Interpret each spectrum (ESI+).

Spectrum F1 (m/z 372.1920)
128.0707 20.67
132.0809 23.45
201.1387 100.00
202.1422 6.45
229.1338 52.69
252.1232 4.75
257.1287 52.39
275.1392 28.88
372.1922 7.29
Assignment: Assigned ions: 275.1392 C15H19N2O3+, 257.1287 C15H17N2O2+, 229.1338 C14H17N2O+, 201.1387 C13H17N2+, 132.0809 C9H10N+, 128.0707 C6H10NO2+. Ion C20H26N3O4+, likely [M+H]+ of C20H25N3O4; structure open. Likely class: Carboxylic acids and derivatives. RT = 165 s

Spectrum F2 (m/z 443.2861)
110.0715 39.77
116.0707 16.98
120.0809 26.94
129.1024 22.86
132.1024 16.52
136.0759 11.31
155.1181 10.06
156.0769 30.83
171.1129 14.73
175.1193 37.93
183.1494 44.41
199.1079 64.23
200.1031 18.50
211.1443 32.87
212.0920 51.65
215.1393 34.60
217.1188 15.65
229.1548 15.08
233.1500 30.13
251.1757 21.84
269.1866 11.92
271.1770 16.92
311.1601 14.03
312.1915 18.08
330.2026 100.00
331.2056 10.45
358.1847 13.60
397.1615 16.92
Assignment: Fragments: 330.2026 C15H28N3O5+, 212.0920 C10H14NO4+, 199.1079 C9H15N2O3+, 183.1494 C10H19N2O+. Ion C21H39N4O6+, likely [M+H]+ of C21H38N4O6; structure open. Likely class: Polypeptides. RT = 168 s

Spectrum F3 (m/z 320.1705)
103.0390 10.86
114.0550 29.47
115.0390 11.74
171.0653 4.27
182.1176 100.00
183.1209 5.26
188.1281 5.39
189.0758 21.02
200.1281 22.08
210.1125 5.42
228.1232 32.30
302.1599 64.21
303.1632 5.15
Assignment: Main product ions: 302.1599 C14H24NO6+, 228.1232 C11H18NO4+, 200.1281 C10H18NO3+, 189.0758 C8H13O5+, 182.1176 C10H16NO2+, 114.0550 C5H8NO2+. Ion C14H26NO7+, likely [M+H]+ of C14H25NO7; structure open. Likely class: Carboxylic acids and derivatives. RT = 173 s

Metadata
Sample origin: Chitinophaga sp. CF118
MS platform: Q Exactive
Medium: R2A
Material: culture supernatant
Strain: Chitinophaga sp. CF118
Method: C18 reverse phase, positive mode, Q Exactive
Extract: methanol-water (1:1)
Dataset: Populus trees 153 microbial isolates
Tags: Populus tree, Plant-microbiome
MassIVE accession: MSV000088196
